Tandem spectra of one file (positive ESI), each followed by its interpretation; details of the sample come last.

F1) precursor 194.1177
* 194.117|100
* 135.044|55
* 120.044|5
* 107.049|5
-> The ion is C11H16NO2+. (p = 0.99). Observed at 53 s.
Peak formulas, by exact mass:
- m/z 107.049 C7H7O+ (loss of C4H9NO)
- m/z 120.044 C7H6NO+ (loss of C4H10O)
- m/z 135.044 C8H7O2+ (loss of C3H9N)
- m/z 194.117 precursor

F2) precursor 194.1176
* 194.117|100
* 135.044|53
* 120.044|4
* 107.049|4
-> The ion is C11H16NO2+. (p = 0.99). Observed at 76 s.
Peak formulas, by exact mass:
- m/z 107.049 C7H7O+ (loss of C4H9NO)
- m/z 120.044 C7H6NO+ (loss of C4H10O)
- m/z 135.044 C8H7O2+ (loss of C3H9N)
- m/z 194.117 precursor

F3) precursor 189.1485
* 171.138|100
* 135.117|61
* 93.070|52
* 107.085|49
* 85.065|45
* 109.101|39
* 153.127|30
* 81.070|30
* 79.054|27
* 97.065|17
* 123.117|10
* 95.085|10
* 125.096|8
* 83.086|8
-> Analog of gamma-Decalactone (CCCCCCC1CCC(=O)O1); mass difference +18.0106, +H2O. (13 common, 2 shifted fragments) Ion formula C10H21O3+. The formula is firmer than the structure. Observed at 113 s.
Peak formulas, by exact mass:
- m/z 79.054 C6H7+ (loss of C4H14O3)
- m/z 81.070 C6H9+ (loss of C4H12O3)
- m/z 83.086 C6H11+ (loss of C4H10O3)
- m/z 85.065 C5H9O+ (loss of C5H12O2)
- m/z 93.070 C7H9+ (loss of C3H12O3)
- m/z 95.085 C7H11+ (loss of C3H10O3)
- m/z 97.065 C6H9O+ (loss of C4H12O2)
- m/z 107.085 C8H11+ (loss of C2H10O3)
- m/z 109.101 C8H13+ (loss of C2H8O3)
- m/z 125.096 C8H13O+ (loss of C2H8O2)
- m/z 135.117 C10H15+ (loss of 3 H2O)
- m/z 153.127 C10H17O+ (loss of 2 H2O)
- m/z 171.138 C10H19O2+ (loss of H2O)

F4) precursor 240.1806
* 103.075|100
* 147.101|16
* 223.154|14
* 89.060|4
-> C10H22O5, seen as [M+NH4]+; assigned to Tetraglyme, COCCOCCOCCOCCOC. (p = 0.97). Observed at 117 s.
Structure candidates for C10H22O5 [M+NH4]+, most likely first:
- Tetraglyme, COCCOCCOCCOCCOC: 97%
- none of these: 3%
Peak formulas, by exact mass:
- m/z 103.075 C5H11O2+ (*CCOCCOC)
- m/z 147.101 C7H15O3+ (*CCOCCOCCOC)
- m/z 223.154 C10H23O5+ (loss of NH3)

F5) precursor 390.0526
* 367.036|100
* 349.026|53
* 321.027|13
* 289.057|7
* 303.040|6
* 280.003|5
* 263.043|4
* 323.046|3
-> No annotation. Observed at 125 s.

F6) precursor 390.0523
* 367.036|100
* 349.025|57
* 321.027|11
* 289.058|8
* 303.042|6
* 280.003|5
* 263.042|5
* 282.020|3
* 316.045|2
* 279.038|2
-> Not annotated. Observed at 130 s.

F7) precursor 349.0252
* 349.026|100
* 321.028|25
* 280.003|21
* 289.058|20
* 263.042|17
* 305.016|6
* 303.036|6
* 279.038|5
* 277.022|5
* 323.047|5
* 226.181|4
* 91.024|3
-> Not annotated. Observed at 138 s.

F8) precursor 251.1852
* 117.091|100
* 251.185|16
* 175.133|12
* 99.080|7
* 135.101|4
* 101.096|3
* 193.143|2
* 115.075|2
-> The ion is C12H27O5+. (p = 1.00). Observed at 144 s.
Peak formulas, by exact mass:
- m/z 99.080 C6H11O+ (loss of C6H16O4)
- m/z 117.091 C6H13O2+ (loss of C6H14O3)
- m/z 175.133 C9H19O3+ (loss of C3H8O2)
- m/z 251.185 precursor

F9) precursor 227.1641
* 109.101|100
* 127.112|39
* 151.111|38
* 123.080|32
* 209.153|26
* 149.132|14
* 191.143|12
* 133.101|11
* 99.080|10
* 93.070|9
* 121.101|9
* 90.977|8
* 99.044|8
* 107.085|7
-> Ion C13H23O3+, likely [M+H]+ of C13H22O3; structure open. (p = 0.90). Observed at 149 s.
Structure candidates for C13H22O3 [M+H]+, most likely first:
- 6,6-dimethyl-2,5,10-undecanetrione, CC(=O)CCCC(C)(C)C(=O)CCC(C)=O: 19%
- none of these: 81%
Peak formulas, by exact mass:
- m/z 93.070 C7H9+ (loss of C6H14O3)
- m/z 99.044 C5H7O2+ (loss of C8H16O)
- m/z 99.080 C6H11O+ (loss of C7H12O2)
- m/z 107.085 C8H11+ (loss of C5H12O3)
- m/z 109.101 C8H13+ (loss of C5H10O3)
- m/z 121.101 C9H13+ (loss of C4H10O3)
- m/z 123.080 C8H11O+ (loss of C5H12O2)
- m/z 127.112 C8H15O+ (loss of C5H8O2)
- m/z 133.101 C10H13+ (loss of C3H10O3)
- m/z 149.132 C11H17+ (loss of C2H6O3)
- m/z 151.111 C10H15O+ (loss of C3H8O2)
- m/z 191.143 C13H19O+ (loss of 2 H2O)
- m/z 209.153 C13H21O2+ (loss of H2O)

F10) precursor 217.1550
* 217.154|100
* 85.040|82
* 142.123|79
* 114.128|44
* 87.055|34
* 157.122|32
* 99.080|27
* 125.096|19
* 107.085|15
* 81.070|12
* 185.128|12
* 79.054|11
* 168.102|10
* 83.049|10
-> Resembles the [M+NH4]+ spectrum of prima-1 (O=C1C2CCN(CC2)C1(CO)CO, m/z 203.1390); the precursor differs by +CH2. (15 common, 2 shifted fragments) So [M+NH4]+ of C10H17NO3. Treat the relationship as a lead only. Observed at 150 s.
Peak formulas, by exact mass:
- m/z 79.054 C6H7+ (loss of C4H14N2O3)
- m/z 81.070 C6H9+ (loss of C4H12N2O3)
- m/z 83.049 C5H7O+ (loss of C5H14N2O2)
- m/z 85.040 C3H5N2O+ (loss of C7H16O2)
- m/z 87.055 C3H7N2O+ (loss of C7H14O2)
- m/z 99.080 C6H11O+ (loss of C4H10N2O2)
- m/z 107.085 C8H11+ (loss of C2H10N2O3)
- m/z 114.128 C7H16N+ (loss of C3H5NO3)
- m/z 125.096 C8H13O+ (loss of C2H8N2O2)
- m/z 142.123 C8H16NO+ (loss of C2H5NO2)
- m/z 157.122 C9H17O2+ (loss of CH4N2O)
- m/z 168.102 C9H14NO2+ (loss of CH7NO)
- m/z 185.128 C9H17N2O2+ (loss of CH4O)
- m/z 217.154 precursor

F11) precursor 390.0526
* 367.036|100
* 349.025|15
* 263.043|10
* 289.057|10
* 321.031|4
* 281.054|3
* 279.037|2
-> No confident match or formula. Observed at 158 s.

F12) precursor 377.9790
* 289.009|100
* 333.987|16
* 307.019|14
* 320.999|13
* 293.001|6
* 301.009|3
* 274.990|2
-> Unknown. Observed at 161 s.

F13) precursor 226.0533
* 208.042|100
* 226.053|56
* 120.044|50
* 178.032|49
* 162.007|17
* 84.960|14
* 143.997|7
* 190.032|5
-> Ion C10H12NO3S+, likely [M+H]+ of C10H11NO3S; structure open. (p = 0.95). Observed at 164 s.
Structure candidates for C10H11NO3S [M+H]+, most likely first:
- OCC1N=C(c2ccccc2O)SC1O (in silico): 5%
- Oc1ccccc1C1=NC(C(O)O)CS1 (in silico): 4%
- OCC1(O)CSC(c2ccccc2O)=N1 (in silico): 3%
- none of these: 88%
Peak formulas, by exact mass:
- m/z 120.044 C7H6NO+ (loss of C3H6O2S)
- m/z 178.032 C9H8NOS+ (loss of CH4O2)
- m/z 190.032 C10H8NOS+ (loss of 2 H2O)
- m/z 208.042 C10H10NO2S+ (loss of H2O)
- m/z 226.053 precursor

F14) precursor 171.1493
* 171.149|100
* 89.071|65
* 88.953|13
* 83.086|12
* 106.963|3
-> Ion C9H19N2O+, likely [M+H]+ of C9H18N2O; structure open. (p = 0.93). Observed at 166 s.
Structure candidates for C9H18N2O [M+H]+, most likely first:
- 2-amino-N-cyclohexylpropanamide, CC(N)C(=O)NC1CCCCC1: 8%
- 2-(methylamino)-N-(1-methylcyclopentyl)acetamide, CNCC(=O)NC1(C)CCCC1: 4%
- 1-Cyclohexyl-3-ethylurea, CCNC(=O)NC1CCCCC1: 4%
- none of these: 84%
Peak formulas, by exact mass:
- m/z 83.086 C6H11+ (loss of C3H8N2O)
- m/z 89.071 C3H9N2O+ (loss of C6H10)
- m/z 171.149 precursor

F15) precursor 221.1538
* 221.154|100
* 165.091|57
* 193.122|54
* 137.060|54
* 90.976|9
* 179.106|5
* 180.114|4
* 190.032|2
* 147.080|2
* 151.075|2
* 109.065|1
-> The ion is C14H21O2+. (p = 0.99). Observed at 171 s.
Peak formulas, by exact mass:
- m/z 137.060 C8H9O2+ (loss of C6H12)
- m/z 165.091 C10H13O2+ (loss of C4H8)
- m/z 179.106 C11H15O2+ (loss of C3H6)
- m/z 193.122 C12H17O2+ (loss of C2H4)
- m/z 221.154 precursor

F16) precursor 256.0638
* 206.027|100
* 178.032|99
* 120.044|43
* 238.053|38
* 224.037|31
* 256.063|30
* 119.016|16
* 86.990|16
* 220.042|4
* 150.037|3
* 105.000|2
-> Ion C11H14NO4S+, likely [M+H]+ of C11H13NO4S; structure open. (p = 0.98). Observed at 177 s.
Peak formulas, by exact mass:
- m/z 86.990 C3H3OS+ (loss of C8H11NO3)
- m/z 119.016 C4H7O2S+ (loss of C7H7NO2)
- m/z 120.044 C7H6NO+ (loss of C4H8O3S)
- m/z 178.032 C9H8NOS+ (loss of C2H6O3)
- m/z 206.027 C10H8NO2S+ (loss of CH6O2)
- m/z 224.037 C10H10NO3S+ (loss of CH4O)
- m/z 238.053 C11H12NO3S+ (loss of H2O)
- m/z 256.063 precursor

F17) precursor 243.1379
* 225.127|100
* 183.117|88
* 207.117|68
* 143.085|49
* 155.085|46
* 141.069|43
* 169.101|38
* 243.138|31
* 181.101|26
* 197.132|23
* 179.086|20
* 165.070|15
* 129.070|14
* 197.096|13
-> The ion is C16H19O2+. (p = 1.00). Observed at 182 s.
Peak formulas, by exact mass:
- m/z 129.070 C10H9+ (loss of C6H10O2)
- m/z 141.069 C11H9+ (loss of C5H10O2)
- m/z 143.085 C11H11+ (loss of C5H8O2)
- m/z 155.085 C12H11+ (loss of C4H8O2)
- m/z 165.070 C13H9+ (loss of C3H10O2)
- m/z 169.101 C13H13+ (loss of C3H6O2)
- m/z 179.086 C14H11+ (loss of C2H8O2)
- m/z 181.101 C14H13+ (loss of C2H6O2)
- m/z 183.117 C14H15+ (loss of C2H4O2)
- m/z 197.096 C14H13O+ (loss of C2H6O)
- m/z 197.132 C15H17+ (loss of CH2O2)
- m/z 207.117 C16H15+ (loss of 2 H2O)
- m/z 225.127 C16H17O+ (loss of H2O)
- m/z 243.138 precursor

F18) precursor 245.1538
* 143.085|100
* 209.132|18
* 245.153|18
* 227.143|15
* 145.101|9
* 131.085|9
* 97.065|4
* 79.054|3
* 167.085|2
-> The ion is C16H21O2+. (p = 1.00). Observed at 185 s.
Peak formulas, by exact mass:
- m/z 131.085 C10H11+ (loss of C6H10O2)
- m/z 143.085 C11H11+ (loss of C5H10O2)
- m/z 145.101 C11H13+ (loss of C5H8O2)
- m/z 209.132 C16H17+ (loss of 2 H2O)
- m/z 227.143 C16H19O+ (loss of H2O)
- m/z 245.153 precursor

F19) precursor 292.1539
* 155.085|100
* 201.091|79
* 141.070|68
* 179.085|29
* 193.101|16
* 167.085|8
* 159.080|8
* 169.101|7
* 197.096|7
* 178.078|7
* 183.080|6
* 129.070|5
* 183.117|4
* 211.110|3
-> The ion is C16H22NO4+. (p = 0.98). Observed at 192 s.
Peak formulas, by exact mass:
- m/z 129.070 C10H9+ (loss of C6H13NO4)
- m/z 141.070 C11H9+ (loss of C5H13NO4)
- m/z 155.085 C12H11+ (loss of C4H11NO4)
- m/z 159.080 C11H11O+ (loss of C5H11NO3)
- m/z 167.085 C13H11+ (loss of C3H11NO4)
- m/z 169.101 C13H13+ (loss of C3H9NO4)
- m/z 179.085 C14H11+ (loss of C2H11NO4)
- m/z 183.080 C13H11O+ (loss of C3H11NO3)
- m/z 183.117 C14H15+ (loss of C2H7NO4)
- m/z 193.101 C15H13+ (loss of CH9NO4)
- m/z 197.096 C14H13O+ (loss of C2H9NO3)
- m/z 201.091 C13H13O2+ (loss of C3H9NO2)

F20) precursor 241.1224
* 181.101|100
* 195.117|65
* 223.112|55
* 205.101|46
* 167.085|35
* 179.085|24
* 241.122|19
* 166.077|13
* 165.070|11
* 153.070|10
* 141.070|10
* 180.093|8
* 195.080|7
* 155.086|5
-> The ion is C16H17O2+. (p = 1.00). Observed at 196 s.
Peak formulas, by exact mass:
- m/z 141.070 C11H9+ (loss of C5H8O2)
- m/z 153.070 C12H9+ (loss of C4H8O2)
- m/z 155.086 C12H11+ (loss of C4H6O2)
- m/z 165.070 C13H9+ (loss of C3H8O2)
- m/z 166.077 C13H10+•
- m/z 167.085 C13H11+ (loss of C3H6O2)
- m/z 179.085 C14H11+ (loss of C2H6O2)
- m/z 181.101 C14H13+ (loss of C2H4O2)
- m/z 195.080 C14H11O+ (loss of C2H6O)
- m/z 195.117 C15H15+ (loss of CH2O2)
- m/z 205.101 C16H13+ (loss of 2 H2O)
- m/z 223.112 C16H15O+ (loss of H2O)
- m/z 241.122 precursor

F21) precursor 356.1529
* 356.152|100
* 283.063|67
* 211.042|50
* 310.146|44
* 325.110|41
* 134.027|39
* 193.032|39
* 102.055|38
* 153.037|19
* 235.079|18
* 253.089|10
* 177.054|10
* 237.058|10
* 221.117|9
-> The ion is C17H26NO5S+. (p = 0.99). Observed at 197 s.
Peak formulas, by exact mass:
- m/z 102.055 C4H8NO2+
- m/z 134.027 C4H8NO2S+
- m/z 153.037 C8H9OS+
- m/z 177.054 C10H9O3+ (loss of C7H17NO2S)
- m/z 193.032 C10H9O2S+ (loss of C7H17NO3)
- m/z 211.042 C10H11O3S+ (loss of C7H15NO2)
- m/z 221.117 C13H17O3+ (loss of C4H9NO2S)
- m/z 235.079 C13H15O2S+ (loss of C4H11NO3)
- m/z 237.058 C12H13O3S+ (loss of C5H13NO2)
- m/z 253.089 C13H17O3S+ (loss of C4H9NO2)
- m/z 283.063 C13H15O5S+ (loss of C4H11N)
- m/z 310.146 C16H24NO3S+ (loss of CH2O2)
- m/z 325.110 C16H21O5S+ (loss of CH5N)
- m/z 356.152 precursor

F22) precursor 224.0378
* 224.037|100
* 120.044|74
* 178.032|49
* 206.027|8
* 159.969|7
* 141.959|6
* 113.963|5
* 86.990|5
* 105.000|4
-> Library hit: Dihydroaeruginoic acid; C10H9NO3S; [M+H]+; O=C(O)C1CSC(c2ccccc2O)=N1. Observed at 198 s.
Peak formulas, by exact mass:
- m/z 86.990 C3H3OS+ (loss of C7H7NO2)
- m/z 105.000 C3H5O2S+ (loss of C7H5NO)
- m/z 120.044 C7H6NO+ (loss of C3H4O2S)
- m/z 178.032 C9H8NOS+ (loss of CH2O2)
- m/z 224.037 precursor

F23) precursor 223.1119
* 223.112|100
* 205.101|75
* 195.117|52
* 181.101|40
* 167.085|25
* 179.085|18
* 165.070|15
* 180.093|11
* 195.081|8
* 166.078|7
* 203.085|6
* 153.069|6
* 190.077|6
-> The ion is C16H15O+. (p = 1.00) Possibly an in-source product of F20. Observed at 199 s.
Peak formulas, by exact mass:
- m/z 153.069 C12H9+ (loss of C4H6O)
- m/z 165.070 C13H9+ (loss of C3H6O)
- m/z 167.085 C13H11+ (loss of C3H4O)
- m/z 179.085 C14H11+ (loss of C2H4O)
- m/z 180.093 C14H12+•
- m/z 181.101 C14H13+ (loss of C2H2O)
- m/z 195.081 C14H11O+ (loss of C2H4)
- m/z 195.117 C15H15+ (loss of CO)
- m/z 205.101 C16H13+ (loss of H2O)
- m/z 223.112 precursor

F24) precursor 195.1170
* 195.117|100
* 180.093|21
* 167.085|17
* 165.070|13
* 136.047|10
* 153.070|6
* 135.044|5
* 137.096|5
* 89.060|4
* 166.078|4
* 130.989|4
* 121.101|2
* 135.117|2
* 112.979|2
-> The ion is C15H15+. (p = 1.00). Observed at 199 s.
Peak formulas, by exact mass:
- m/z 153.070 C12H9+ (loss of C3H6)
- m/z 165.070 C13H9+ (loss of C2H6)
- m/z 166.078 C13H10+•
- m/z 167.085 C13H11+ (loss of C2H4)
- m/z 180.093 C14H12+•
- m/z 195.117 precursor

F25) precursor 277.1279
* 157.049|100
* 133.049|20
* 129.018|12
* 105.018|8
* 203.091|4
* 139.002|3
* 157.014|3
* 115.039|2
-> Level 2: Triethyl citrate | C12H20O7 | [M+H]+ | CCOC(=O)CC(O)(CC(=O)OCC)C(=O)OCC. Observed at 204 s.
Peak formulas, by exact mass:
- m/z 105.018 C3H5O4+ (loss of C9H16O3)
- m/z 115.039 C5H7O3+ (loss of C7H14O4)
- m/z 129.018 C5H5O4+ (loss of C7H16O3)
- m/z 133.049 C5H9O4+ (loss of C7H12O3)
- m/z 157.049 C7H9O4+ (loss of C5H12O3)
- m/z 203.091 C9H15O5+ (loss of C3H6O2)

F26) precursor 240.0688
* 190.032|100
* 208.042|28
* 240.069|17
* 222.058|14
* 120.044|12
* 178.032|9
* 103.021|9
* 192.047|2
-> Ion C11H14NO3S+, likely [M+H]+ of C11H13NO3S; structure open. (p = 0.97). Observed at 209 s.
Structure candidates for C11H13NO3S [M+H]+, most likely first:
- COC(O)C1CSC(c2ccccc2O)=N1 (in silico): 9%
- COCC1(O)CSC(c2ccccc2O)=N1 (in silico): 4%
- COC1(CO)CSC(c2ccccc2O)=N1 (in silico): 3%
- COC1SC(c2ccccc2O)=NC1CO (in silico): 3%
- none of these: 81%
Peak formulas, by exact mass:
- m/z 103.021 C4H7OS+ (loss of C7H7NO2)
- m/z 120.044 C7H6NO+ (loss of C4H8O2S)
- m/z 178.032 C9H8NOS+ (loss of C2H6O2)
- m/z 190.032 C10H8NOS+ (loss of CH6O2)
- m/z 208.042 C10H10NO2S+ (loss of CH4O)
- m/z 222.058 C11H12NO2S+ (loss of H2O)
- m/z 240.069 precursor

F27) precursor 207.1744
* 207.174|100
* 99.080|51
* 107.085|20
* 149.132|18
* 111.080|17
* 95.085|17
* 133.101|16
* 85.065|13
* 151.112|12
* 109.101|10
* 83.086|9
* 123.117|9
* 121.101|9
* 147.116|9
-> Ion C14H23O+, likely [M+H]+ of C14H22O; structure open. (p = 0.74). Observed at 211 s.
Peak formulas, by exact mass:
- m/z 83.086 C6H11+ (loss of C8H12O)
- m/z 85.065 C5H9O+ (loss of C9H14)
- m/z 95.085 C7H11+ (loss of C7H12O)
- m/z 99.080 C6H11O+ (loss of C8H12)
- m/z 107.085 C8H11+ (loss of C6H12O)
- m/z 109.101 C8H13+ (loss of C6H10O)
- m/z 111.080 C7H11O+ (loss of C7H12)
- m/z 121.101 C9H13+ (loss of C5H10O)
- m/z 123.117 C9H15+ (loss of C5H8O)
- m/z 133.101 C10H13+ (loss of C4H10O)
- m/z 147.116 C11H15+ (loss of C3H8O)
- m/z 149.132 C11H17+ (loss of C3H6O)
- m/z 151.112 C10H15O+ (loss of C4H8)
- m/z 207.174 precursor

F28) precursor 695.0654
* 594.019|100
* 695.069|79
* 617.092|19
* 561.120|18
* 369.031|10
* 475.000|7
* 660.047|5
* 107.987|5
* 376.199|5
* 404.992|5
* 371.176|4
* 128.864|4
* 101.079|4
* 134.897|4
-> Unknown. Observed at 212 s.

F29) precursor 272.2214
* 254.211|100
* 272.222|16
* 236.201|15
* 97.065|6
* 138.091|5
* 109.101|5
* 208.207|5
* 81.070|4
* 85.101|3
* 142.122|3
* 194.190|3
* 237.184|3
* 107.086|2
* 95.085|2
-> Ion C15H30NO3+, likely [M+H]+ of C15H29NO3; structure open. (p = 0.89). Observed at 213 s.
Peak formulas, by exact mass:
- m/z 97.065 C6H9O+ (loss of C9H21NO2)
- m/z 109.101 C8H13+ (loss of C7H17NO3)
- m/z 138.091 C8H12NO+ (loss of C7H18O2)
- m/z 208.207 C14H26N+ (loss of CH2O2 + H2O)
- m/z 236.201 C15H26NO+ (loss of 2 H2O)
- m/z 254.211 C15H28NO2+ (loss of H2O)
- m/z 272.222 precursor

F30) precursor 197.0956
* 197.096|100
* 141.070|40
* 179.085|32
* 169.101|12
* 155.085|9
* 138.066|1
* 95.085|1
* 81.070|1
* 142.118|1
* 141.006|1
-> Ion C14H13O+, likely [M+H]+ of C14H12O; structure open. (p = 0.98). Observed at 213 s.
Structure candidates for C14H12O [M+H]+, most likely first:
- 1-Keto-1,2,3,4-tetrahydrophenanthrene, O=C1CCCc2c1ccc1ccccc21: 8%
- 2,3-dihydro-1H-phenanthren-4-one, O=C1CCCc2ccc3ccccc3c21: 6%
- none of these: 86%
Peak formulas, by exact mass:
- m/z 141.070 C11H9+ (loss of C3H4O)
- m/z 155.085 C12H11+ (loss of C2H2O)
- m/z 169.101 C13H13+ (loss of CO)
- m/z 179.085 C14H11+ (loss of H2O)
- m/z 197.096 precursor

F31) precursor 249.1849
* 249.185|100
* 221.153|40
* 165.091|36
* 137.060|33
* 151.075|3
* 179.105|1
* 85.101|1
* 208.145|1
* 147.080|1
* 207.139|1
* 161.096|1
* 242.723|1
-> The ion is C16H25O2+. (p = 1.00). Observed at 216 s.
Peak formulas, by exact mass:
- m/z 137.060 C8H9O2+ (loss of C8H16)
- m/z 151.075 C9H11O2+ (loss of C7H14)
- m/z 165.091 C10H13O2+ (loss of C6H12)
- m/z 221.153 C14H21O2+ (loss of C2H4)
- m/z 249.185 precursor

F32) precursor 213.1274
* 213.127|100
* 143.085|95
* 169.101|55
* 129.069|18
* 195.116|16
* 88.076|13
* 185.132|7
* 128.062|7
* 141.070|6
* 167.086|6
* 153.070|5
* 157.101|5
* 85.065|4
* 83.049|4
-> The ion is C15H17O+. (p = 1.00). Observed at 219 s.
Peak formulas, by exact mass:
- m/z 83.049 C5H7O+ (loss of C10H10)
- m/z 85.065 C5H9O+ (loss of C10H8)
- m/z 129.069 C10H9+ (loss of C5H8O)
- m/z 141.070 C11H9+ (loss of C4H8O)
- m/z 143.085 C11H11+ (loss of C4H6O)
- m/z 153.070 C12H9+ (loss of C3H8O)
- m/z 157.101 C12H13+ (loss of C3H4O)
- m/z 167.086 C13H11+ (loss of C2H6O)
- m/z 169.101 C13H13+ (loss of C2H4O)
- m/z 185.132 C14H17+ (loss of CO)
- m/z 195.116 C15H15+ (loss of H2O)
- m/z 213.127 precursor

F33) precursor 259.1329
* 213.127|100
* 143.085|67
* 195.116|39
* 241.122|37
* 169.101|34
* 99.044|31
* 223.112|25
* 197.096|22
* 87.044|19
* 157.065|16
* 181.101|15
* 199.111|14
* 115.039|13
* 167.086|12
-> The ion is C16H19O3+. (p = 1.00). Observed at 220 s.
Peak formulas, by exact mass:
- m/z 87.044 C4H7O2+ (loss of C12H12O)
- m/z 99.044 C5H7O2+ (loss of C11H12O)
- m/z 115.039 C5H7O3+ (loss of C11H12)
- m/z 143.085 C11H11+ (loss of C5H8O3)
- m/z 157.065 C11H9O+ (loss of C5H10O2)
- m/z 167.086 C13H11+ (loss of C3H8O3)
- m/z 169.101 C13H13+ (loss of C3H6O3)
- m/z 181.101 C14H13+ (loss of C2H6O3)
- m/z 195.116 C15H15+ (loss of CH2O2 + H2O)
- m/z 197.096 C14H13O+ (loss of C2H6O2)
- m/z 199.111 C14H15O+ (loss of C2H4O2)
- m/z 213.127 C15H17O+ (loss of CH2O2)
- m/z 223.112 C16H15O+ (loss of 2 H2O)
- m/z 241.122 C16H17O2+ (loss of H2O)

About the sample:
Source: Pseudomonas
Mass spectrometer: Q Exactive
Fraction: 9
Data set: Fractions Pseudomonas
